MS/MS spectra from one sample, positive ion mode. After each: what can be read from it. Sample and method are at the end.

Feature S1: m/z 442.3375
57.0342 8 C3H5O+
57.0705 5 C4H9+
59.0500 100 C3H7O+
69.0704 6 C5H9+
81.0704 9 C6H9+
86.0969 9
90.9772 12
98.9845 5
104.1072 4
117.0913 35 C6H13O2+
139.0155 7
175.1328 4 C9H19O3+
184.0735 10 C9H12O4+•
343.1732 5
PPG (7), CC(O)COC(C)COC(C)COC(C)COC(C)COC(C)COC(C)CO or a close isomer (C21H44O8, [M+NH4]+). Class: Organooxygen compounds. (p = 0.90). tR 2262 s.
Structure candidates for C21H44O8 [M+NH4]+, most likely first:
- PPG (7), CC(O)COC(C)COC(C)COC(C)COC(C)COC(C)COC(C)CO, p=0.33
- CC(O)COCC(C)OCC(C)OCC(C)OCC(C)OCC(C)OCC(C)O, p=0.06
- none of these, p=0.61

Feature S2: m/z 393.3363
57.0707 63 C4H9+
69.0706 69 C5H9+
81.0705 86 C6H9+
83.0861 73 C6H11+
95.0860 100 C7H11+
97.1016 65 C7H13+
109.1015 64 C8H13+
149.0233 100
150.0267 63
302.8669 58
338.8006 74
347.1757 50
347.2264 89
393.3384 69 C25H45O3+ (precursor)
Composition C25H45O3+; not identified further. This ion alone may not settle the call. (p = 0.96). tR 2262 s.

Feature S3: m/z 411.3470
57.0707 35 C4H9+
67.0549 48 C5H7+
69.0706 48 C5H9+
81.0705 96 C6H9+
83.0861 61 C6H11+
95.0860 100 C7H11+
97.1017 54 C7H13+
109.1015 75 C8H13+
121.1014 54 C9H13+
123.1170 43 C9H15+
135.1169 46 C10H15+
301.2888 66 C22H37+
319.2995 75 C22H39O+ (C3H8O3 lost)
393.3358 37
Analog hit: MG 18:1 | [M+H]+ | delta +54.0470 | +C4H6. 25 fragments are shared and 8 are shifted. Likely C25H46O4, observed as [M+H]+. The link is tentative. tR 2263 s.

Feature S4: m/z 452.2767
57.0707 15 C4H9+
59.0500 18 C3H7O+
69.0704 11 C5H9+
81.0704 12 C6H9+
83.0861 16 C6H11+
86.0970 10 C5H12N+
87.0445 9 C4H7O2+
89.0603 22 C4H9O2+
95.0860 13 C7H11+
97.1015 11 C7H13+
133.0859 9 C6H13O3+
218.9403 13
311.2578 100 C19H35O3+
312.2616 11
Composition C21H43NO7P+; not identified further. Class: Glycerophospholipids. (p = 1.00). tR 2263 s.

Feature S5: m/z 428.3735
57.0707 35 C4H9+
67.0549 44 C5H7+
69.0705 41 C5H9+
81.0704 90 C6H9+
83.0860 48 C6H11+
95.0860 100 C7H11+
97.1016 54 C7H13+
109.1016 64 C8H13+
121.1014 65 C9H13+
123.1171 50 C9H15+
135.1168 44 C10H15+
301.2892 54 C22H37+
319.2995 59 C22H39O+
393.3365 46 C25H45O3+ (H2O + NH3 lost)
Composition C25H50NO4+; not identified further. Class: Glycerolipids. (p = 1.00). tR 2266 s.

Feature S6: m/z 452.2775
57.0706 21 C4H9+
59.0499 23 C3H7O+
69.0706 15 C5H9+
81.0703 10 C6H9+
83.0861 19 C6H11+
85.1017 10 C6H13+
89.0602 27 C4H9O2+
90.9772 11
95.0860 10 C7H11+
97.1016 9 C7H13+
99.0445 11 C5H7O2+
218.9400 11
311.2581 100 C19H35O3+
312.2626 11
Level 3: LPE 16:1 | C21H42NO7P | [M+H]+. tR 2280 s.

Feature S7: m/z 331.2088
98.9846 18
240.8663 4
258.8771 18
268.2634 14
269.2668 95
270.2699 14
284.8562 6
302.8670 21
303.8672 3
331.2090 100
No confident match or formula. tR 2287 s.

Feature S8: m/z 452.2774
57.0706 15 C4H9+
59.0499 17 C3H7O+
62.0608 11 C2H8NO+
69.0705 13 C5H9+
71.0861 20 C5H11+
81.0705 15 C6H9+
83.0862 14 C6H11+
89.0603 21 C4H9O2+
90.9774 10
95.0860 13 C7H11+
133.0860 11 C6H13O3+
218.9399 22
311.2579 100 C19H35O3+
312.2620 10
Lipid: LPE 16:1 (C21H42NO7P, [M+H]+). The chain is known only by its carbons and double bonds. tR 2290 s.

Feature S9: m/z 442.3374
57.0343 8 C3H5O+
57.0707 8 C4H9+
59.0500 100 C3H7O+
71.0862 6 C5H11+
81.0704 8 C6H9+
83.0859 5 C6H11+
86.0970 9
90.9772 13
95.0858 7 C7H11+
97.1016 4 C7H13+
117.0913 33 C6H13O2+
139.0159 7
175.1332 5 C9H19O3+
184.0737 10 C9H12O4+•
PPG (7), CC(O)COC(C)COC(C)COC(C)COC(C)COC(C)COC(C)CO or a close isomer (C21H44O8, [M+NH4]+). Class: Organooxygen compounds. (p = 0.90). tR 2296 s.
Structure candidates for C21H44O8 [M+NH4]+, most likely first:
- PPG (7), CC(O)COC(C)COC(C)COC(C)COC(C)COC(C)COC(C)CO, p=0.33
- CC(O)COCC(C)OCC(C)OCC(C)OCC(C)OCC(C)OCC(C)O, p=0.06
- none of these, p=0.61

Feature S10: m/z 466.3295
57.0707 3
69.0704 2
81.0703 3
83.0859 3
89.0602 3
101.0600 14 C5H9O2+
155.0104 6 C3H8O5P+
294.3154 100 C20H40N+
295.3187 9
312.3259 35 C20H42NO+
313.3300 4
392.2915 10
448.3183 12 C23H47NO5P+ (H2O lost)
466.3307 5 C23H49NO6P+ (precursor)
Likely formula C23H48NO6P ([M+H]+, ion C23H49NO6P+). Class: Glycerophospholipids. (p = 0.96). tR 2303 s.
Structure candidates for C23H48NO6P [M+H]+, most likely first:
- CCCCCCCCC=CCCCCCCCCNCCOP(=O)(O)OCC(O)CO (in silico), p=0.09
- none of these, p=0.91

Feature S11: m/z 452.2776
57.0706 23 C4H9+
59.0499 24 C3H7O+
69.0705 16 C5H9+
71.0861 13 C5H11+
81.0704 14 C6H9+
83.0860 13 C6H11+
89.0604 24 C4H9O2+
90.9770 12
95.0860 13 C7H11+
97.1014 14 C7H13+
133.0858 11 C6H13O3+
218.9395 28
311.2578 100 C19H35O3+
312.2625 15
lysophosphatidylethanolamine; LPE 16:1; C21H42NO7P; [M+H]+. tR 2307 s.

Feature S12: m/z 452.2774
57.0707 18 C4H9+
59.0499 13 C3H7O+
62.0607 15 C2H8NO+
69.0705 15 C5H9+
71.0862 13 C5H11+
83.0859 17 C6H11+
87.0445 12 C4H7O2+
89.0601 29 C4H9O2+
90.9770 12
95.0859 15 C7H11+
97.1016 13 C7H13+
133.0860 13 C6H13O3+
218.9395 24
311.2580 100 C19H35O3+
Composition C21H43NO7P+; not identified further. Class: Glycerophospholipids. (p = 0.99). tR 2317 s.

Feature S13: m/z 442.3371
57.0344 10 C3H5O+
57.0706 6 C4H9+
59.0499 100 C3H7O+
69.0705 6 C5H9+
71.0862 5 C5H11+
81.0706 8 C6H9+
86.0971 12
90.9771 14
95.0860 7 C7H11+
98.9846 6
115.0756 4 C6H11O2+
117.0913 36 C6H13O2+
139.0155 7
184.0738 11 C9H12O4+•
PPG (7), CC(O)COC(C)COC(C)COC(C)COC(C)COC(C)COC(C)CO or a close isomer (C21H44O8, [M+NH4]+). Class: Organooxygen compounds. (p = 0.90). tR 2320 s.
Structure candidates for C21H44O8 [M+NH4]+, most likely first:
- PPG (7), CC(O)COC(C)COC(C)COC(C)COC(C)COC(C)COC(C)CO, p=0.33
- CC(O)COCC(C)OCC(C)OCC(C)OCC(C)OCC(C)OCC(C)O, p=0.06
- none of these, p=0.61

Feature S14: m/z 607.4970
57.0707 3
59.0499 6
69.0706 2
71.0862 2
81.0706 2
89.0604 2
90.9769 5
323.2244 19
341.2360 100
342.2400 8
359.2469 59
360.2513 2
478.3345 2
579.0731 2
Not annotated. tR 2334 s.

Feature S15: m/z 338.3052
57.0706 51 C4H9+
60.0816 66
67.0549 52 C5H7+
69.0704 53 C5H9+
71.0861 34 C5H11+
81.0705 82 C6H9+
83.0860 50 C6H11+
95.0861 100 C7H11+
97.1016 36 C7H13+
109.1016 65 C8H13+
121.1013 44 C9H13+
135.1169 62 C10H15+
300.8690 73
335.1670 78
Composition C21H40NO2+; not identified further. (p = 0.96). tR 2336 s.

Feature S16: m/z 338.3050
60.0815 14
67.0549 49 C5H7+
69.0705 21 C5H9+
81.0704 81 C6H9+
83.0860 26 C6H11+
95.0860 100 C7H11+
97.1015 21 C7H13+
107.0855 19 C8H11+
109.1016 57 C8H13+
121.1014 28 C9H13+
123.1169 21 C9H15+
135.1170 26 C10H15+
173.1327 17 C13H17+
335.1677 17
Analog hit: rosiptor | C=C1CCC2C(CN)C(C3(C)CCC(O)CC3CO)CCC12C | [M+H]+ | delta +16.0313 | +CH4. (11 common, 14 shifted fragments) Formula C21H39NO2, [M+H]+. The formula is firmer than the structure. tR 2342 s.

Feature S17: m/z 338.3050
57.0707 27 C4H9+
67.0549 36 C5H7+
69.0706 30 C5H9+
81.0705 80 C6H9+
83.0861 39 C6H11+
95.0861 100 C7H11+
97.1017 27 C7H13+
107.0862 21 C8H11+
109.1015 48 C8H13+
121.1013 28 C9H13+
123.1172 18 C9H15+
135.1169 39 C10H15+
300.8682 20
335.1667 35
Likely formula C21H36O2 ([M+NH4]+, ion C21H40NO2+). (p = 0.92). tR 2347 s.

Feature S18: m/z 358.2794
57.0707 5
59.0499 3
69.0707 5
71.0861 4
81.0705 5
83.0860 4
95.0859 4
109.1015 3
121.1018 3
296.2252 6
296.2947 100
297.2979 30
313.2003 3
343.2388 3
Not annotated. tR 2347 s.

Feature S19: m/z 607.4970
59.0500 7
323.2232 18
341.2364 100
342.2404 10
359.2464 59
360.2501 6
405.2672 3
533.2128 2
Unknown. tR 2358 s.

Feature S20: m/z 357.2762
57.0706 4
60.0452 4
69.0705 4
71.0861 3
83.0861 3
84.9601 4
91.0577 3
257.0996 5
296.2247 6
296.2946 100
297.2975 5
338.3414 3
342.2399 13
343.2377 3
No confident match or formula. tR 2359 s.

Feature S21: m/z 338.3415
57.0707 60 C4H9+
69.0705 71 C5H9+
71.0862 61 C5H11+
81.0705 57 C6H9+
83.0861 96 C6H11+
95.0860 73 C7H11+
97.1017 100 C7H13+
109.1016 50 C8H13+
111.1172 51 C8H15+
121.1014 43 C9H13+
123.1170 39 C9H15+
135.1168 61 C10H15+
303.3044 39 C22H39+ (H2O + NH3 lost)
338.3413 88 C22H44NO+ (precursor)
Composition C22H44NO+; not identified further. Class: Fatty Acyls. (p = 1.00). tR 2369 s.

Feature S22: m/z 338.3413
57.0707 71 C4H9+
69.0706 71 C5H9+
71.0862 53 C5H11+
81.0704 52 C6H9+
83.0861 100 C6H11+
95.0860 62 C7H11+
97.1016 96 C7H13+
109.1015 54 C8H13+
111.1171 54 C8H15+
114.0916 43 C6H12NO+
135.1169 48 C10H15+
303.3044 49 C22H39+ (H2O + NH3 lost)
321.3149 44
338.3413 62 C22H44NO+ (precursor)
Composition C22H44NO+; not identified further. Class: Fatty Acyls. (p = 1.00). tR 2374 s.

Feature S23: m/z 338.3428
57.0707 67 C4H9+
69.0706 75 C5H9+
71.0863 54 C5H11+
81.0705 56 C6H9+
83.0861 97 C6H11+
95.0860 62 C7H11+
97.1016 100 C7H13+
109.1015 42 C8H13+
111.1171 55 C8H15+
114.0916 39 C6H12NO+
135.1169 51 C10H15+
149.1325 43 C11H17+
303.3044 52 C22H39+ (H2O + NH3 lost)
338.3416 65 C22H44NO+ (precursor)
Composition C22H44NO+; not identified further. Class: Fatty Acyls. (p = 1.00). tR 2380 s.

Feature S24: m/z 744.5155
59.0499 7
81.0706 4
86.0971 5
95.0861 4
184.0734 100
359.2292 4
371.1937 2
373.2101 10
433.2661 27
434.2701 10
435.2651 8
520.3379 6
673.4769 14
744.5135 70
No confident match or formula. tR 2381 s.

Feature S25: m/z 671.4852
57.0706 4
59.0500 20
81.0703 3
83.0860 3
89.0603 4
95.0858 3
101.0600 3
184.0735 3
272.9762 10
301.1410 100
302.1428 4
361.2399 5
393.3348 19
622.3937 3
No confident match or formula. tR 2383 s.

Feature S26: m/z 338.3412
57.0707 67 C4H9+
69.0706 75 C5H9+
71.0862 51 C5H11+
81.0704 51 C6H9+
83.0861 85 C6H11+
95.0860 54 C7H11+
97.1016 100 C7H13+
109.1014 43 C8H13+
111.1170 52 C8H15+
114.0915 40 C6H12NO+
135.1169 51 C10H15+
303.3044 47
321.3148 46
338.3417 73 C22H44NO+ (precursor)
Composition C22H44NO+; not identified further. Class: Fatty Acyls. (p = 1.00). tR 2385 s.

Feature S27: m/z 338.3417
57.0707 59 C4H9+
69.0706 71 C5H9+
71.0862 51 C5H11+
81.0705 53 C6H9+
83.0862 99 C6H11+
95.0861 60 C7H11+
97.1017 100 C7H13+
109.1016 47 C8H13+
111.1173 58 C8H15+
121.1014 41 C9H13+
135.1170 55 C10H15+
303.3049 48 C22H39+ (H2O + NH3 lost)
321.3151 43 C22H41O+ (NH3 lost)
338.3420 69 C22H44NO+ (precursor)
Composition C22H44NO+; not identified further. Class: Fatty Acyls. (p = 1.00). tR 2391 s.

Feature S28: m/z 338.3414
57.0707 70 C4H9+
69.0706 71 C5H9+
71.0862 53 C5H11+
81.0705 54 C6H9+
83.0861 100 C6H11+
95.0860 67 C7H11+
97.1016 99 C7H13+
109.1016 48 C8H13+
111.1172 57 C8H15+
135.1169 60 C10H15+
149.1326 41 C11H17+
303.3047 52 C22H39+ (H2O + NH3 lost)
321.3155 46 C22H41O+ (NH3 lost)
338.3416 81 C22H44NO+ (precursor)
Composition C22H44NO+; not identified further. Class: Fatty Acyls. (p = 1.00). tR 2396 s.

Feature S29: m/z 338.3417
57.0707 63 C4H9+
69.0706 66 C5H9+
71.0863 47 C5H11+
81.0705 49 C6H9+
83.0861 100 C6H11+
95.0860 62 C7H11+
97.1016 91 C7H13+
109.1015 48 C8H13+
111.1171 50 C8H15+
121.1015 42 C9H13+
135.1169 53 C10H15+
303.3046 46 C22H39+ (H2O + NH3 lost)
321.3154 37 C22H41O+ (NH3 lost)
338.3416 67 C22H44NO+ (precursor)
Composition C22H44NO+; not identified further. Class: Fatty Acyls. (p = 1.00). tR 2402 s.

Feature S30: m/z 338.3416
57.0708 68 C4H9+
69.0707 72 C5H9+
71.0863 50 C5H11+
81.0705 51 C6H9+
83.0862 96 C6H11+
95.0861 69 C7H11+
97.1017 100 C7H13+
109.1016 50 C8H13+
111.1172 49 C8H15+
114.0918 42 C6H12NO+
135.1170 57 C10H15+
149.1326 41 C11H17+
303.3051 55 C22H39+ (H2O + NH3 lost)
338.3415 81 C22H44NO+ (precursor)
Composition C22H44NO+; not identified further. Class: Fatty Acyls. (p = 1.00). tR 2407 s.

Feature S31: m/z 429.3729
69.0706 43 C5H9+
81.0705 67 C6H9+
95.0861 93 C7H11+
107.0859 43 C8H11+
109.1016 98 C8H13+
121.1015 55 C9H13+
123.1171 52 C9H15+
135.1168 51 C10H15+
147.1168 44 C11H15+
149.1326 55 C11H17+
161.1326 39 C12H17+
201.1640 100 C15H21+
393.3522 47 C29H45+ (2 H2O lost)
411.3620 39 C29H47O+ (H2O lost)
Composition C29H49O2+; not identified further. (p = 1.00). tR 2408 s.

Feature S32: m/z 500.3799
59.0500 100 C3H7O+
90.9771 8
117.0913 32 C6H13O2+
272.8748 7
274.8726 7
274.9527 12
276.9503 26
334.8062 7
336.8036 19
338.8009 37
345.1758 8
360.7865 9
362.7823 8
364.7804 18
PPG (8), CC(O)COC(C)COC(C)COC(C)COC(C)COC(C)COC(C)COC(C)CO or a close isomer (C24H50O9, [M+NH4]+). Class: Organooxygen compounds. (p = 0.94). tR 2408 s.
Structure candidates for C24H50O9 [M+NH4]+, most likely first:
- PPG (8), CC(O)COC(C)COC(C)COC(C)COC(C)COC(C)COC(C)COC(C)CO, p=0.35
- CC(O)COC(C)COC(C)COC(C)COCC(C)OCC(C)OCC(C)OCC(C)O, p=0.10
- none of these, p=0.55

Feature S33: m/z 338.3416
57.0707 71 C4H9+
69.0706 76 C5H9+
71.0862 53 C5H11+
81.0705 58 C6H9+
83.0861 100 C6H11+
95.0861 62 C7H11+
97.1017 97 C7H13+
109.1016 51 C8H13+
111.1174 52 C8H15+
121.1014 48 C9H13+
135.1170 54 C10H15+
149.1326 42 C11H17+
303.3047 48 C22H39+ (H2O + NH3 lost)
338.3415 81 C22H44NO+ (precursor)
Composition C22H44NO+; not identified further. Class: Fatty Acyls. (p = 1.00). tR 2413 s.

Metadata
Species: Bathymodiolus azoricus
Instrument: Q Exactive
Preparation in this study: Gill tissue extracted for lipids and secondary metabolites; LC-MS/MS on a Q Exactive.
Material: gill tissue
Title: Bathymodiolus comp
Tags: metabolomics
